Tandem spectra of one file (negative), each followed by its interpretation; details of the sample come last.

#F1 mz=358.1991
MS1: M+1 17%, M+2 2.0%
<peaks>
358.1988   1000 = C16H28N3O6- precursor
116.0718   469 = C5H10NO2-
180.1032   311 = C10H14NO2- (C6H14N2O4 lost)
340.1883   138 = C16H26N3O5- (H2O lost)
296.1978   92 = C15H26N3O3- (CH2O3 lost)
223.1094   85 = C11H15N2O3- (C5H13NO3 lost)
185.1662   79 = C10H21N2O- (C6H7NO5 lost)
140.0715   76 = C7H10NO2-
229.1556   65 = C11H21N2O3- (C5H7NO3 lost)
239.0565   53
145.0617   53 = C5H9N2O3-
241.1196   52 = C11H17N2O4- (C5H11NO2 lost)
183.1132   44 = C9H15N2O2- (C7H13NO4 lost)
224.0927   42 = C11H14NO4- (C5H14N2O2 lost)
100.0401   33 = C4H6NO2-
197.1289   33 = C10H17N2O2- (C6H11NO4 lost)
130.0869   28 = C6H12NO2-
109.0172   27
241.1431   26
197.0437   26
341.1898   24
97.0929   23
129.1039   21 = C6H13N2O-
89.0828   20
</peaks>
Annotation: Likely formula C16H29N3O6 ([M-H]-, ion C16H28N3O6-). Estimated probability 0.97. RT = 5.3 min CE 30.
Possible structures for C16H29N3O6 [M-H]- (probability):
- Glu-Leu-Val, CC(C)CC(NC(=O)C(N)CCC(=O)O)C(=O)NC(C(=O)O)C(C)C (0.18)
- Glu-Ile-Val, CCC(C)C(NC(=O)C(N)CCC(=O)O)C(=O)NC(C(=O)O)C(C)C (0.10)
- other (0.72)

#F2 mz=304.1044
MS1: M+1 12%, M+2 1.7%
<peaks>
111.0088   1000 = C5H3O3- (C7H15NO5 lost)
224.0927   853 = C11H14NO4- (CH4O4 lost)
130.0873   829 = C6H12NO2- (C6H6O6 lost)
72.9931   810 = C2HO3-
304.1034   793 = C12H18NO8- precursor
268.0826   713 = C12H14NO6- (2 H2O lost)
180.1030   574 = C10H14NO2- (C2H4O6 lost)
260.1042   390
123.0326   342 = C6H5NO2-•
212.0936   337 = C10H14NO4- (C2H4O4 lost)
173.0088   324 = C6H5O6- (C6H13NO2 lost)
286.0937   244 = C12H16NO7- (H2O lost)
168.1032   221 = C9H14NO2- (C3H4O6 lost)
125.0245   208 = C6H5O3- (C6H13NO5 lost)
286.0444   195
96.9600   165
109.0169   165 = C5H3NO2-•
203.0833   161
256.0838   153
73.0408   153
87.0087   144 = C3H3O3-
131.0460   141
74.0249   109 = C2H4NO2-
98.0246   104 = C4H4NO2-
198.1139   101 = C10H16NO3- (C2H2O5 lost)
152.1081   91 = C9H14NO- (C3H4O7 lost)
61.9885   83
94.0295   76 = C5H4NO-
</peaks>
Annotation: Likely formula C12H19NO8 ([M-H]-, ion C12H18NO8-). Class: Carboxylic acids and derivatives. Estimated probability 0.98. RT = 5.4 min CE 30.

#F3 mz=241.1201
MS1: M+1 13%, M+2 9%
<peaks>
241.1199   1000 = C11H17N2O4- precursor
197.1299   834 = C10H17N2O2- (CO2 lost)
82.0299   138 = C4H4NO- (C7H13NO3 lost)
141.1032   97 = C7H13N2O- (C4H4O3 lost)
162.0563   85 = C9H8NO2- (C2H9NO2 lost)
112.0404   56 = C5H6NO2- (C6H11NO2 lost)
130.0871   46 = C6H12NO2- (C5H5NO2 lost)
</peaks>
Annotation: Likely formula C11H18N2O4 ([M-H]-, ion C11H17N2O4-). Class: Carboxylic acids and derivatives. Estimated probability 0.98. RT = 5.8 min CE 30.
Possible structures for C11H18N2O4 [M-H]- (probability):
- Pyroglutamylleucine, CC(C)CC(NC(=O)C1CCC(=O)N1)C(=O)O (0.41)
- PyroglutamylIsoleucine, CCC(C)C(NC(=O)C1CCC(=O)N1)C(=O)O (0.28)
- 2-[(5-oxopyrrolidine-2-carbonyl)amino]hexanoic acid, CCCCC(NC(=O)C1CCC(=O)N1)C(=O)O (0.05)
- other (0.26)

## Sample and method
Acquired on: Thermo Scientific Q Exactive Plus
